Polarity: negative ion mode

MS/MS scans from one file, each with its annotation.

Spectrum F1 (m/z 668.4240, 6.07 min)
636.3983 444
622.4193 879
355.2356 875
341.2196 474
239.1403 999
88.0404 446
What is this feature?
Composition C33H58N5O9-; not identified further.
Peak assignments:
  m/z 88.0404 C3H6NO2-
  m/z 239.1403 C12H19N2O3-
  m/z 341.2196 C16H29N4O4-
  m/z 355.2356 C17H31N4O4-
  m/z 622.4193 C32H56N5O7- (CH2O2 lost)
  m/z 636.3983 C32H54N5O8- (CH4O lost)

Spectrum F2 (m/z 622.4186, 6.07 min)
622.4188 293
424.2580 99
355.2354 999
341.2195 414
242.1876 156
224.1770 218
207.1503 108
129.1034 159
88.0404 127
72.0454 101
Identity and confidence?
Likely formula C32H57N5O7 ([M-H]-, ion C32H56N5O7-).
Peak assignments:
  m/z 72.0454 C3H6NO-
  m/z 88.0404 C3H6NO2-
  m/z 129.1034 C6H13N2O-
  m/z 207.1503 C12H19N2O-
  m/z 224.1770 C12H22N3O-
  m/z 242.1876 C12H24N3O2-
  m/z 341.2195 C16H29N4O4-
  m/z 355.2354 C17H31N4O4-
  m/z 622.4188 C32H56N5O7- (precursor)

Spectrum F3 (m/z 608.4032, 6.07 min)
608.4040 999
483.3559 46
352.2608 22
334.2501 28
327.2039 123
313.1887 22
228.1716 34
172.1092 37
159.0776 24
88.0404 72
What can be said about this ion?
Likely formula C31H55N5O7 ([M-H]-, ion C31H54N5O7-).
Chance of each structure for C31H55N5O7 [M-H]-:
  CCCCCCCCCC1CC(O)=NCC(O)=NC(C(C)C)C(O)=NC(CC(C)C)C(O)=NC(C)C(O)=NC(C)C(=O)O1 0.06
  CCCCCCCC(C)C1CC(=O)NCC(=O)NC(C(C)C)C(=O)NC(CC(C)C)C(=O)NC(C)C(=O)NC(C)C(=O)O1 (in silico) 0.04
  other 0.90
Peak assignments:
  m/z 88.0404 C3H6NO2-
  m/z 159.0776 C6H11N2O3-
  m/z 172.1092 C7H14N3O2-
  m/z 228.1716 C11H22N3O2-
  m/z 313.1887 C14H25N4O4-
  m/z 327.2039 C15H27N4O4-
  m/z 334.2501 C19H32N3O2-
  m/z 352.2608 C19H34N3O3-
  m/z 483.3559 C25H47N4O5-
  m/z 608.4040 C31H54N5O7- (precursor)

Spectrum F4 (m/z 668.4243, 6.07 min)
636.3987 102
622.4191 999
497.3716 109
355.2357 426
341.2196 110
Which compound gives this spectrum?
Composition C33H58N5O9-; not identified further.
Peak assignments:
  m/z 341.2196 C16H29N4O4-
  m/z 355.2357 C17H31N4O4-
  m/z 497.3716 C26H49N4O5-
  m/z 622.4191 C32H56N5O7- (CH2O2 lost)
  m/z 636.3987 C32H54N5O8- (CH4O lost)

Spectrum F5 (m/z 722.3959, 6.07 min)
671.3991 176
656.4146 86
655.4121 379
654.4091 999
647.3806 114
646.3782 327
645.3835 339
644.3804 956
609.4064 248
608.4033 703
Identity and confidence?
Composition C33H57N5NaO11-; not identified further. Another ion of the same compound would help confirm this.
Peak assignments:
  m/z 608.4033 C31H54N5O7-
  m/z 654.4091 C32H56N5O9- (CHNaO2 lost)
  m/z 671.3991 C33H57N3O11-•

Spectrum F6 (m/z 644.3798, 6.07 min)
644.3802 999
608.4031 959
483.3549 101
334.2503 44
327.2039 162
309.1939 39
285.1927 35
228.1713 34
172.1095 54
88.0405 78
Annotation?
Likely formula C31H55N5O7 ([M+Cl]-, ion C31H55ClN5O7-).
Peak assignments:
  m/z 88.0405 C3H6NO2-
  m/z 172.1095 C7H14N3O2-
  m/z 309.1939 C15H25N4O3-
  m/z 327.2039 C15H27N4O4-
  m/z 334.2503 C19H32N3O2-
  m/z 483.3549 C25H47N4O5-
  m/z 608.4031 C31H54N5O7- (HCl lost)
  m/z 644.3802 C31H55ClN5O7- (precursor)

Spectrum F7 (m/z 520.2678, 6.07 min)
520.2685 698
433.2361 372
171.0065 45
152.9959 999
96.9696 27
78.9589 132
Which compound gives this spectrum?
C24H44NO9P, seen as [M-H]-: LPS 18:2.
Peak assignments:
  m/z 78.9589 O3P-
  m/z 96.9696 H2O4P-
  m/z 152.9959 C3H6O5P-
  m/z 171.0065 C3H8O6P-
  m/z 433.2361 C21H38O7P- (C3H5NO2 lost)
  m/z 520.2685 C24H43NO9P- (precursor)

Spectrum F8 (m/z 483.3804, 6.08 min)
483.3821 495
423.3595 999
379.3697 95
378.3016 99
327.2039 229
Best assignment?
Composition C27H51N2O5-; not identified further.
Peak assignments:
  m/z 378.3016 C23H40NO3-
  m/z 379.3697 C24H47N2O-
  m/z 423.3595 C25H47N2O3- (C2H4O2 lost)
  m/z 483.3821 C27H51N2O5- (precursor)

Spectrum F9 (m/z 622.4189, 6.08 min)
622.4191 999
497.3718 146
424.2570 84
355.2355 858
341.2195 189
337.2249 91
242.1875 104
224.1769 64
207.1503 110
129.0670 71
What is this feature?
Likely formula C32H57N5O7 ([M-H]-, ion C32H56N5O7-).
Peak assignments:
  m/z 129.0670 C5H9N2O2-
  m/z 207.1503 C12H19N2O-
  m/z 224.1769 C12H22N3O-
  m/z 242.1875 C12H24N3O2-
  m/z 337.2249 C17H29N4O3-
  m/z 341.2195 C16H29N4O4-
  m/z 355.2355 C17H31N4O4-
  m/z 424.2570 C20H34N5O5-
  m/z 497.3718 C26H49N4O5-
  m/z 622.4191 C32H56N5O7- (precursor)

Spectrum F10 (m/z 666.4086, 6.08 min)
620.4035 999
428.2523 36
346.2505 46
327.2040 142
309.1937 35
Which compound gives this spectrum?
Composition C33H56N5O9-; not identified further. Class: Peptidomimetics.
Peak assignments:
  m/z 327.2040 C15H27N4O4-
  m/z 346.2505 C20H32N3O2-
  m/z 620.4035 C32H54N5O7- (CH2O2 lost)

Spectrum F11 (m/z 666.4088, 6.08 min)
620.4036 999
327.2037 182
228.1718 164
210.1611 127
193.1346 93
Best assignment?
Composition C33H56N5O9-; not identified further.
Peak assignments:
  m/z 193.1346 C11H17N2O-
  m/z 210.1611 C11H20N3O-
  m/z 228.1718 C11H22N3O2-
  m/z 327.2037 C15H27N4O4-
  m/z 620.4036 C32H54N5O7- (CH2O2 lost)

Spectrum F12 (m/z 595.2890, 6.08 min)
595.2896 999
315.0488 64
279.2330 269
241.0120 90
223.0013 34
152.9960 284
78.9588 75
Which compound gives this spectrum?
Level 3: LPI 18:2 | C27H49O12P | [M-H]-.
Peak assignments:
  m/z 78.9588 O3P-
  m/z 152.9960 C3H6O5P-
  m/z 223.0013 C6H8O7P-
  m/z 241.0120 C6H10O8P-
  m/z 279.2330 C18H31O2-
  m/z 315.0488 C9H16O10P-
  m/z 595.2896 C27H48O12P- (precursor)

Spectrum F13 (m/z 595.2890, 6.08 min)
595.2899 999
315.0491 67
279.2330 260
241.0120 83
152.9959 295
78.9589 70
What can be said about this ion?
Level 3: LPI 18:2 | C27H49O12P | [M-H]-.
Peak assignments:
  m/z 78.9589 O3P-
  m/z 152.9959 C3H6O5P-
  m/z 241.0120 C6H10O8P-
  m/z 279.2330 C18H31O2-
  m/z 315.0491 C9H16O10P-
  m/z 595.2899 C27H48O12P- (precursor)

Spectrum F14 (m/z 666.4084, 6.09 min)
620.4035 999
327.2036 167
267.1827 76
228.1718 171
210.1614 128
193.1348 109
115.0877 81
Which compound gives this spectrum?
Composition C33H56N5O9-; not identified further.
Peak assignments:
  m/z 115.0877 C5H11N2O-
  m/z 193.1348 C11H17N2O-
  m/z 210.1614 C11H20N3O-
  m/z 228.1718 C11H22N3O2-
  m/z 267.1827 C13H23N4O2-
  m/z 327.2036 C15H27N4O4-
  m/z 620.4035 C32H54N5O7- (CH2O2 lost)

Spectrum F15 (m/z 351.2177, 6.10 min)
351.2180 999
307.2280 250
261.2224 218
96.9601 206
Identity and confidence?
Likely formula C20H32O5 ([M-H]-, ion C20H31O5-).
Peak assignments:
  m/z 261.2224 C18H29O- (C2H2O4 lost)
  m/z 307.2280 C19H31O3- (CO2 lost)
  m/z 351.2180 C20H31O5- (precursor)

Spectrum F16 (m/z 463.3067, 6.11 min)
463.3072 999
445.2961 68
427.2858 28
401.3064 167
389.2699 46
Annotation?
Composition C27H43O6-; not identified further.
Peak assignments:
  m/z 389.2699 C24H37O4- (C3H6O2 lost)
  m/z 401.3064 C26H41O3- (CH2O3 lost)
  m/z 427.2858 C27H39O4- (2 H2O lost)
  m/z 445.2961 C27H41O5- (H2O lost)
  m/z 463.3072 C27H43O6- (precursor)

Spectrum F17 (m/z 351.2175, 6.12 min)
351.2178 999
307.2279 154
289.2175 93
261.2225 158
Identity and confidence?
Likely formula C20H32O5 ([M-H]-, ion C20H31O5-).
Peak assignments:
  m/z 261.2225 C18H29O- (C2H2O4 lost)
  m/z 289.2175 C19H29O2- (CH2O3 lost)
  m/z 307.2279 C19H31O3- (CO2 lost)
  m/z 351.2178 C20H31O5- (precursor)

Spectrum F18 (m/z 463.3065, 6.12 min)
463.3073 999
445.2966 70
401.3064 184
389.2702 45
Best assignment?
Composition C27H43O6-; not identified further.
Peak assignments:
  m/z 389.2702 C24H37O4- (C3H6O2 lost)
  m/z 401.3064 C26H41O3- (CH2O3 lost)
  m/z 445.2966 C27H41O5- (H2O lost)
  m/z 463.3073 C27H43O6- (precursor)

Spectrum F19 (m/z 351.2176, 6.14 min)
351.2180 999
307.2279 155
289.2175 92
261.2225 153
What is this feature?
Likely formula C20H32O5 ([M-H]-, ion C20H31O5-).
Peak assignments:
  m/z 261.2225 C18H29O- (C2H2O4 lost)
  m/z 289.2175 C19H29O2- (CH2O3 lost)
  m/z 307.2279 C19H31O3- (CO2 lost)
  m/z 351.2180 C20H31O5- (precursor)

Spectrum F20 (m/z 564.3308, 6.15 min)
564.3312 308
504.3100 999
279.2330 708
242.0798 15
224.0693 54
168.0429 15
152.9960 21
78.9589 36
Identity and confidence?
LPC 18:2, C26H50NO7P, [M+HCOO]-; lysophosphatidylcholine by its class-specific fragments.
Peak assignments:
  m/z 224.0693 C7H15NO5P-
  m/z 279.2330 C18H31O2-
  m/z 504.3100 C25H47NO7P- (C2H4O2 lost)
  m/z 564.3312 C27H51NO9P- (precursor)

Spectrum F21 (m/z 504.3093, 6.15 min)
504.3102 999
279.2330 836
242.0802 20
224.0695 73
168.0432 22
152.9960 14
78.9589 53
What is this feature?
Likely formula C25H48NO7P ([M-H]-, ion C25H47NO7P-).
Chance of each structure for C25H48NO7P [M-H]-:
  CCCCCC=CCC=CCCCCCCCC(=O)OCC(O)COP(=O)(O)OCCN(C)C (in silico) 0.13
  CCCCCC=CCC=CCCCCCCCC(=O)OC(CO)COP(=O)(O)OCCN(C)C 0.13
  other 0.74
Peak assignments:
  m/z 78.9589 O3P-
  m/z 224.0695 C7H15NO5P-
  m/z 279.2330 C18H31O2-
  m/z 504.3102 C25H47NO7P- (precursor)

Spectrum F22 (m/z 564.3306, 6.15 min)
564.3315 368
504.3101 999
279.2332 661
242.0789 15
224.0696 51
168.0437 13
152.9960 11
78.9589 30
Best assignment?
LPC 18:2, C26H50NO7P, [M+HCOO]-; lysophosphatidylcholine by its class-specific fragments.
Peak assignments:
  m/z 224.0696 C7H15NO5P-
  m/z 279.2332 C18H31O2-
  m/z 504.3101 C25H47NO7P- (C2H4O2 lost)
  m/z 564.3315 C27H51NO9P- (precursor)

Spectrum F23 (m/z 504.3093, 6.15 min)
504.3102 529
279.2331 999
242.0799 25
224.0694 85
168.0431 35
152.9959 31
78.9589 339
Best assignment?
Likely formula C25H48NO7P ([M-H]-, ion C25H47NO7P-). Class: Glycerophospholipids.
Chance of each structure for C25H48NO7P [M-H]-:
  CCCCCC=CCC=CCCCCCCCC(=O)OCC(O)COP(=O)(O)OCCN(C)C (in silico) 0.13
  CCCCCC=CCC=CCCCCCCCC(=O)OC(CO)COP(=O)(O)OCCN(C)C 0.13
  other 0.74
Peak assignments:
  m/z 78.9589 O3P-
  m/z 224.0694 C7H15NO5P-
  m/z 279.2331 C18H31O2-
  m/z 504.3102 C25H47NO7P- (precursor)

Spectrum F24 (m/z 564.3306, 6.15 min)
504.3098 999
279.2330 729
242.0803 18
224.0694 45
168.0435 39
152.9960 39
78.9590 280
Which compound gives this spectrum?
LPC 18:2, C26H50NO7P, [M+HCOO]-; lysophosphatidylcholine by its class-specific fragments.
Peak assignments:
  m/z 78.9590 O3P-
  m/z 224.0694 C7H15NO5P-
  m/z 279.2330 C18H31O2-
  m/z 504.3098 C25H47NO7P- (C2H4O2 lost)

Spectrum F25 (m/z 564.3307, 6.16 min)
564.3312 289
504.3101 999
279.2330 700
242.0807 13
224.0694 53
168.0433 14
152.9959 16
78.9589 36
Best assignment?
Fragments are those of a lysophosphatidylcholine. Mass fits LPC 18:2, C26H50NO7P, as [M+HCOO]-.
Peak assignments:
  m/z 224.0694 C7H15NO5P-
  m/z 279.2330 C18H31O2-
  m/z 504.3101 C25H47NO7P- (C2H4O2 lost)
  m/z 564.3312 C27H51NO9P- (precursor)

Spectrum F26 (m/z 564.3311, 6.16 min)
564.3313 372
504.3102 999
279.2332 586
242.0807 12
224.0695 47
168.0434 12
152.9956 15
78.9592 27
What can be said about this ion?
LPC 18:2, C26H50NO7P, [M+HCOO]-; lysophosphatidylcholine by its class-specific fragments.
Peak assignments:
  m/z 224.0695 C7H15NO5P-
  m/z 279.2332 C18H31O2-
  m/z 504.3102 C25H47NO7P- (C2H4O2 lost)
  m/z 564.3313 C27H51NO9P- (precursor)

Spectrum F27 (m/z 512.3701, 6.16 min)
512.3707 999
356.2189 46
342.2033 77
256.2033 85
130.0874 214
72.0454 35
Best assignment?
Likely formula C27H51N3O6 ([M-H]-, ion C27H50N3O6-).
Peak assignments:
  m/z 72.0454 C3H6NO-
  m/z 130.0874 C6H12NO2-
  m/z 256.2033 C13H26N3O2-
  m/z 342.2033 C16H28N3O5-
  m/z 356.2189 C17H30N3O5-
  m/z 512.3707 C27H50N3O6- (precursor)

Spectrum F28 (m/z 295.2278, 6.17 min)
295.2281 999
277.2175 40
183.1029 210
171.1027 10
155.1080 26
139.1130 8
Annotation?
Composition C18H31O3-; not identified further. Class: Fatty Acyls.
Peak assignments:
  m/z 155.1080 C9H15O2-
  m/z 171.1027 C9H15O3-
  m/z 183.1029 C10H15O3-
  m/z 277.2175 C18H29O2- (H2O lost)
  m/z 295.2281 C18H31O3- (precursor)

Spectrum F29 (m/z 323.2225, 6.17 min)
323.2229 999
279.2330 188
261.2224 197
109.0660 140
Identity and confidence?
Likely formula C19H32O4 ([M-H]-, ion C19H31O4-).
Peak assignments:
  m/z 109.0660 C7H9O-
  m/z 261.2224 C18H29O- (CH2O3 lost)
  m/z 279.2330 C18H31O2- (CO2 lost)
  m/z 323.2229 C19H31O4- (precursor)

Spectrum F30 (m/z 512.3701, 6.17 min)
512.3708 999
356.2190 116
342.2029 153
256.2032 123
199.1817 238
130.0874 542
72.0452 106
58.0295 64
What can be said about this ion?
Likely formula C27H51N3O6 ([M-H]-, ion C27H50N3O6-).
Peak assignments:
  m/z 58.0295 C2H4NO-
  m/z 72.0452 C3H6NO-
  m/z 130.0874 C6H12NO2-
  m/z 199.1817 C11H23N2O-
  m/z 256.2032 C13H26N3O2-
  m/z 342.2029 C16H28N3O5-
  m/z 356.2190 C17H30N3O5-
  m/z 512.3708 C27H50N3O6- (precursor)

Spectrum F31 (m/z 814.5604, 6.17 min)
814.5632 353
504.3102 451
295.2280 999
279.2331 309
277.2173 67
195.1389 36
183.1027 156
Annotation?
Composition C44H81NO10P-; not identified further.
Peak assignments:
  m/z 183.1027 C10H15O3-
  m/z 277.2173 C18H29O2-
  m/z 279.2331 C18H31O2-
  m/z 295.2280 C18H31O3-
  m/z 504.3102 C25H47NO7P-
  m/z 814.5632 C44H81NO10P- (precursor)

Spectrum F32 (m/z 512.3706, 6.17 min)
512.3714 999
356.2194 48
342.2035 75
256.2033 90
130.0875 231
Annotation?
Likely formula C27H51N3O6 ([M-H]-, ion C27H50N3O6-).
Peak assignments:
  m/z 130.0875 C6H12NO2-
  m/z 256.2033 C13H26N3O2-
  m/z 342.2035 C16H28N3O5-
  m/z 356.2194 C17H30N3O5-
  m/z 512.3714 C27H50N3O6- (precursor)

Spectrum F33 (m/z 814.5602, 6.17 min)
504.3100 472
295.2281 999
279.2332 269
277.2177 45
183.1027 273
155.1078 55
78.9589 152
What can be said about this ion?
Composition C44H81NO10P-; not identified further. Class: Glycerophospholipids.
Peak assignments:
  m/z 78.9589 O3P-
  m/z 155.1078 C9H15O2-
  m/z 183.1027 C10H15O3-
  m/z 277.2177 C18H29O2-
  m/z 279.2332 C18H31O2-
  m/z 295.2281 C18H31O3-
  m/z 504.3100 C25H47NO7P-

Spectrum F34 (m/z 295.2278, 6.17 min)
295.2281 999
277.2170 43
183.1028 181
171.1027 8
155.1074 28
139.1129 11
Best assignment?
Composition C18H31O3-; not identified further. Class: Fatty Acyls.
Peak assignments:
  m/z 139.1129 C9H15O-
  m/z 155.1074 C9H15O2-
  m/z 171.1027 C9H15O3-
  m/z 183.1028 C10H15O3-
  m/z 277.2170 C18H29O2- (H2O lost)
  m/z 295.2281 C18H31O3- (precursor)

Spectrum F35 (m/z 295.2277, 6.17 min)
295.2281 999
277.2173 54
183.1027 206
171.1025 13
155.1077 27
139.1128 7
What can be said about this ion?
Composition C18H31O3-; not identified further.
Peak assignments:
  m/z 155.1077 C9H15O2-
  m/z 171.1025 C9H15O3-
  m/z 183.1027 C10H15O3-
  m/z 277.2173 C18H29O2- (H2O lost)
  m/z 295.2281 C18H31O3- (precursor)

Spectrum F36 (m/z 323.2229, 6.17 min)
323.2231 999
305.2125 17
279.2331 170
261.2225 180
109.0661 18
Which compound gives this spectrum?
Likely formula C19H32O4 ([M-H]-, ion C19H31O4-).
Peak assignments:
  m/z 109.0661 C7H9O-
  m/z 261.2225 C18H29O- (CH2O3 lost)
  m/z 279.2331 C18H31O2- (CO2 lost)
  m/z 305.2125 C19H29O3- (H2O lost)
  m/z 323.2231 C19H31O4- (precursor)

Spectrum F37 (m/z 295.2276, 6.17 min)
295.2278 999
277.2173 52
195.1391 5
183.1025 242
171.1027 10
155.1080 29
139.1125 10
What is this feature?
Composition C18H31O3-; not identified further.
Peak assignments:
  m/z 139.1125 C9H15O-
  m/z 155.1080 C9H15O2-
  m/z 171.1027 C9H15O3-
  m/z 183.1025 C10H15O3-
  m/z 277.2173 C18H29O2- (H2O lost)
  m/z 295.2278 C18H31O3- (precursor)

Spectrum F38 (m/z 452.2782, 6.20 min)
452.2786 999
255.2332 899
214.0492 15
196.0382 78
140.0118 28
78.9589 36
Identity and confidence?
Level 3: LPE 16:0 | C21H44NO7P | [M-H]-. Branching and the place of the chain on the backbone are not determined.
Peak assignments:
  m/z 78.9589 O3P-
  m/z 196.0382 C5H11NO5P-
  m/z 255.2332 C16H31O2-
  m/z 452.2786 C21H43NO7P- (precursor)
